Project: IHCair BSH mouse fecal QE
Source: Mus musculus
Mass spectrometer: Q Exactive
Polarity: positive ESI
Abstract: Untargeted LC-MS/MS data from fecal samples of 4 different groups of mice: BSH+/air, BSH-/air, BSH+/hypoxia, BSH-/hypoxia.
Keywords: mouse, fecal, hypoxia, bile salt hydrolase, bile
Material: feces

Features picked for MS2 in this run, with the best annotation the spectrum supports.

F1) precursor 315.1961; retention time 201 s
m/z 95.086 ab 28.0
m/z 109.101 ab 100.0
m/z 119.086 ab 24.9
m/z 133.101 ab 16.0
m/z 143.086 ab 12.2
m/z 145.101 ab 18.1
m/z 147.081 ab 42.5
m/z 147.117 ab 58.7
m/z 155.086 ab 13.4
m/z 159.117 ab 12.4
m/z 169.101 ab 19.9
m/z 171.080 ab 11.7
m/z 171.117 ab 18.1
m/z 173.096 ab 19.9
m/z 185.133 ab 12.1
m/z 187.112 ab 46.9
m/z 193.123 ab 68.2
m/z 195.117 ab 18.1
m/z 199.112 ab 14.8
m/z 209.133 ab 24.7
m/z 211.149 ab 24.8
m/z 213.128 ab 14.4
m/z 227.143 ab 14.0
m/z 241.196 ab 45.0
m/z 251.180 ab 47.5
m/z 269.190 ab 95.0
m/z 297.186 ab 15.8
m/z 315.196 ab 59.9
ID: Composition C20H27O3+; not identified further. Estimated probability 1.00.
Peak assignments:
- 95.086 C7H11+
- 109.101 C8H13+
- 119.086 C9H11+
- 133.101 C10H13+
- 143.086 C11H11+
- 145.101 C11H13+
- 147.081 C10H11O+
- 147.117 C11H15+
- 155.086 C12H11+
- 159.117 C12H15+
- 169.101 C13H13+
- 171.080 C12H11O+
- 171.117 C13H15+
- 173.096 C12H13O+
- 185.133 C14H17+
- 187.112 C13H15O+
- 193.123 C12H17O2+
- 195.117 C15H15+
- 199.112 C14H15O+
- 209.133 C16H17+
- 211.149 C16H19+
- 213.128 C15H17O+
- 227.143 C16H19O+ (loss of C4H8O2)
- 241.196 C18H25+ (loss of C2H2O3)
- 251.180 C19H23+ (loss of CH2O2 + H2O)
- 269.190 C19H25O+ (loss of CH2O2)
- 297.186 C20H25O2+ (loss of H2O)
- 315.196 precursor

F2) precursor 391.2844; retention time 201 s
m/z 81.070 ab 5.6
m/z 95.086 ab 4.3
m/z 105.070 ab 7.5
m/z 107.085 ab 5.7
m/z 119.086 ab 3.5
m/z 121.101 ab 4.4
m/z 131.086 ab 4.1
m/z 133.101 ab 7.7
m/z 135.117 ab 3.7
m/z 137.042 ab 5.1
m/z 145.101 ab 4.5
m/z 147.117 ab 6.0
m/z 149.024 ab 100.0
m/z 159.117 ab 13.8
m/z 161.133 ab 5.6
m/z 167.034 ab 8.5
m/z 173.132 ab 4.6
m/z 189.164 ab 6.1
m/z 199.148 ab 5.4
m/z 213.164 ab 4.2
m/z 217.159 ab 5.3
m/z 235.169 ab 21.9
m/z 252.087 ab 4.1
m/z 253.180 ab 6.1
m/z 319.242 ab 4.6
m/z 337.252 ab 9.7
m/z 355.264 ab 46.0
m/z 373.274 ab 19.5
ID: Composition C24H39O4+; not identified further. Likely class: Steroids and steroid derivatives. Estimated probability 1.00.
Peak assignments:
- 81.070 C6H9+
- 95.086 C7H11+
- 105.070 C8H9+
- 107.085 C8H11+
- 121.101 C9H13+
- 131.086 C10H11+
- 133.101 C10H13+
- 145.101 C11H13+
- 147.117 C11H15+
- 149.024 C8H5O3+
- 159.117 C12H15+
- 161.133 C12H17+
- 167.034 C8H7O4+
- 173.132 C13H17+
- 189.164 C14H21+
- 199.148 C15H19+
- 213.164 C16H21+
- 217.159 C15H21O+
- 235.169 C15H23O2+
- 253.180 C15H25O3+
- 319.242 C24H31+ (loss of H8O4)
- 337.252 C24H33O+ (loss of 3 H2O)
- 355.264 C24H35O2+ (loss of 2 H2O)
- 373.274 C24H37O3+ (loss of H2O)

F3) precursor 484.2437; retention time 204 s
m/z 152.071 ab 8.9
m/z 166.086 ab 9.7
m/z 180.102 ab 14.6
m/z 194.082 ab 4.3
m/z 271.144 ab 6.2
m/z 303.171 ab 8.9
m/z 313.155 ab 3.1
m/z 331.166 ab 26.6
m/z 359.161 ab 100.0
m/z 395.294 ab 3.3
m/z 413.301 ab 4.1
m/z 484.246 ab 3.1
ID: Ion C26H34N3O6+, likely [M+H]+ of C26H33N3O6; structure open. Likely class: Tetrapyrroles and derivatives. Estimated probability 0.93.
Peak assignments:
- 152.071 C8H10NO2+
- 166.086 C9H12NO2+
- 180.102 C10H14NO2+
- 194.082 C10H12NO3+
- 271.144 C16H19N2O2+
- 303.171 C17H23N2O3+
- 331.166 C18H23N2O4+
- 359.161 C19H23N2O5+
- 484.246 precursor

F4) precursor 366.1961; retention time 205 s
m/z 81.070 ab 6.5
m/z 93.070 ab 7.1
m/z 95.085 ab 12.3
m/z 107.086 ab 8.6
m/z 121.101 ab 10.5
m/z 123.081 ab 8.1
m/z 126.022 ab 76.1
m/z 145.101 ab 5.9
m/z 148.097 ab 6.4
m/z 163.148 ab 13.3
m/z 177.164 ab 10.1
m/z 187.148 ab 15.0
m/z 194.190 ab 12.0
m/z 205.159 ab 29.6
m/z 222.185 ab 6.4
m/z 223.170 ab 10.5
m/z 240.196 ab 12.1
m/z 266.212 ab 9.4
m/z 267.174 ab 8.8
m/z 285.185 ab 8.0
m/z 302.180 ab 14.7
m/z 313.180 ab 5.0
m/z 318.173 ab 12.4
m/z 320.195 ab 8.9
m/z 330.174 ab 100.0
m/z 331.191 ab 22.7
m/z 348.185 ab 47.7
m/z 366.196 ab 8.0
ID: Ion C16H32NO6S+, likely [M+H]+ of C16H31NO6S; structure open. Likely class: Fatty Acyls. Estimated probability 0.94.
Peak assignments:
- 81.070 C6H9+
- 93.070 C7H9+
- 95.085 C7H11+
- 107.086 C8H11+
- 121.101 C9H13+
- 123.081 C8H11O+
- 126.022 C2H8NO3S+
- 145.101 C11H13+
- 148.097 C6H14NO3+
- 163.148 C12H19+
- 177.164 C13H21+
- 187.148 C14H19+
- 194.190 C13H24N+
- 205.159 C14H21O+
- 222.185 C14H24NO+
- 223.170 C14H23O2+
- 240.196 C14H26NO2+
- 266.212 C16H28NO2+ (loss of H4O4S)
- 302.180 C15H28NO3S+ (loss of CH2O2 + H2O)
- 318.173 C15H28NO4S+ (loss of CH4O2)
- 330.174 C16H28NO4S+ (loss of 2 H2O)
- 348.185 C16H30NO5S+ (loss of H2O)
- 366.196 precursor
Ranked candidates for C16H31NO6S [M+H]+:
- O=C(O)CCCCCCCCCCCCC(=O)NCCS(=O)(=O)O (in silico): 18%
- not listed: 82%

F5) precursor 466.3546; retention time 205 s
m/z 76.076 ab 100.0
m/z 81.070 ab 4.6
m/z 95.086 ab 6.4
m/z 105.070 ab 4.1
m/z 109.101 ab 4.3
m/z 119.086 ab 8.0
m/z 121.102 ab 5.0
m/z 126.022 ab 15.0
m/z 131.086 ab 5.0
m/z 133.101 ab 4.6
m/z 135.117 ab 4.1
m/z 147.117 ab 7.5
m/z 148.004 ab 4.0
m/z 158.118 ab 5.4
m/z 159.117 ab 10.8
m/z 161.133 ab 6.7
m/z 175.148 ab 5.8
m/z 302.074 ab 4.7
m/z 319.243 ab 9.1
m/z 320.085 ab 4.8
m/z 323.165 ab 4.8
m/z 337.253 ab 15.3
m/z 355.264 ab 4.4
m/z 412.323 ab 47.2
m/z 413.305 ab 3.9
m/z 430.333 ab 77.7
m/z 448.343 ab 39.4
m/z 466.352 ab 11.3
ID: C27H47NO5, [M+H]+: CC(O)CNC(=O)CCC(C)C1CCC2C3C(O)CC4CC(O)CCC4(C)C3CC(O)C12C or an isomer (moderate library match).
Peak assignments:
- 76.076 C3H10NO+
- 81.070 C6H9+
- 95.086 C7H11+
- 105.070 C8H9+
- 109.101 C8H13+
- 119.086 C9H11+
- 121.102 C9H13+
- 131.086 C10H11+
- 133.101 C10H13+
- 147.117 C11H15+
- 158.118 C8H16NO2+
- 159.117 C12H15+
- 161.133 C12H17+
- 319.243 C24H31+
- 337.253 C24H33O+
- 412.323 C27H42NO2+ (loss of 3 H2O)
- 430.333 C27H44NO3+ (loss of 2 H2O)
- 448.343 C27H46NO4+ (loss of H2O)
- 466.352 precursor

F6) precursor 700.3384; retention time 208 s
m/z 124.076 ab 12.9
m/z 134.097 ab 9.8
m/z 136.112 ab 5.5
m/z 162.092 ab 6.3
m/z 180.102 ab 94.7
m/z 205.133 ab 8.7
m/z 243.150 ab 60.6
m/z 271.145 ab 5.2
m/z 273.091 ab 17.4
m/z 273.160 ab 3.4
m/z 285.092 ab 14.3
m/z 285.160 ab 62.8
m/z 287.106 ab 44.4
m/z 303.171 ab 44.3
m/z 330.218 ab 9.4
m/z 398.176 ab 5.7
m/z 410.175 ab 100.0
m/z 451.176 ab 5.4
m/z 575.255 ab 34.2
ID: Ion C35H50N5O8S+, likely [M+H]+ of C35H49N5O8S; structure open. Likely class: Tetrapyrroles and derivatives. Estimated probability 0.92.
Peak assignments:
- 124.076 C7H10NO+
- 134.097 C9H12N+
- 136.112 C9H14N+
- 162.092 C10H12NO+
- 180.102 C10H14NO2+
- 243.150 C15H19N2O+
- 303.171 C17H23N2O3+
- 330.218 C19H28N3O2+
- 410.175 C19H28N3O5S+
- 451.176 C26H27O7+
- 575.255 C28H39N4O7S+
Ranked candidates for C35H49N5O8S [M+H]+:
- CCC1=C(C)C(Cc2[nH]c(Cc3[nH]c(CC4NC(=O)C(C)=C4CC)c(C)c3CCC(=O)O)c(CCC(=O)NCCS(=O)(=O)O)c2C)NC1=O (in silico): 6%
- CCC1=C(C)C(Cc2[nH]c(Cc3[nH]c(CC4NC(=O)C(C)=C4CC)c(C)c3CCC(=O)NCCS(=O)(=O)O)c(CCC(=O)O)c2C)NC1=O (in silico): 5%
- not listed: 89%

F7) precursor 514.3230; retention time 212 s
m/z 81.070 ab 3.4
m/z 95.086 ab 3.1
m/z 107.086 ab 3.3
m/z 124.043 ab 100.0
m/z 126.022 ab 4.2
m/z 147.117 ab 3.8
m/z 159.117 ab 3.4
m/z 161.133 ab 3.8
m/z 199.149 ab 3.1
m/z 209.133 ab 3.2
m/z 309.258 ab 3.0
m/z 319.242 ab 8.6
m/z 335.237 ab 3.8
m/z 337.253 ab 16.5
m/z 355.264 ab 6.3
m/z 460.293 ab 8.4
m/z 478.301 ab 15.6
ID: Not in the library, but it fragments like Met-bMCA (CSCCC(NC(=O)CCC(C)C1CCC2C3C(O)C(O)C4CC(O)CCC4(C)C3CCC12C)C(=O)O) offset by -26.0157 = -C2H2. Likely C27H47NO6S, observed as [M+H]+. Probably C2H2 fewer; the site is not known. Treat the relationship as a lead only.
Peak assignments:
- 81.070 C6H9+
- 95.086 C7H11+
- 107.086 C8H11+
- 124.043 C3H10NO2S+
- 147.117 C11H15+
- 159.117 C12H15+
- 161.133 C12H17+
- 199.149 C15H19+
- 209.133 C16H17+
- 319.242 C24H31+
- 337.253 C24H33O+
- 355.264 C24H35O2+
- 478.301 C27H44NO4S+ (loss of 2 H2O)

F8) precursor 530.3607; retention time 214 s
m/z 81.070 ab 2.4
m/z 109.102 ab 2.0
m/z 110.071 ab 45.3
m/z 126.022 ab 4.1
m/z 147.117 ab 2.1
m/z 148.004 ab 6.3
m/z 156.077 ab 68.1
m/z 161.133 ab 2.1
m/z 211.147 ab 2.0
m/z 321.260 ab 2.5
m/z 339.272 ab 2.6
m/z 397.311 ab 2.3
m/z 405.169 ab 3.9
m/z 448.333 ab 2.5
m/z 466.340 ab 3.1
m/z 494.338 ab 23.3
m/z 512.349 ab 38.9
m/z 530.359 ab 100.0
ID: Neutral formula C30H47N3O5 ([M+H]+); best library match His-DCA, SMILES CC(CCC(=O)NC(Cc1c[nH]cn1)C(=O)O)C1CCC2C3CCC4CC(O)CCC4(C)C3CC(O)C12C. Ambiguous: His-CDCA (CC(CCC(=O)NC(Cc1c[nH]cn1)C(=O)O)C1CCC2C3C(O)CC4CC(O)CCC4(C)C3CCC12C) fits too.
Peak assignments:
- 81.070 C6H9+
- 109.102 C8H13+
- 110.071 C5H8N3+
- 147.117 C11H15+
- 156.077 C6H10N3O2+
- 161.133 C12H17+
- 448.333 C29H42N3O+ (loss of CH6O4)
- 494.338 C30H44N3O3+ (loss of 2 H2O)
- 512.349 C30H46N3O4+ (loss of H2O)
- 530.359 precursor
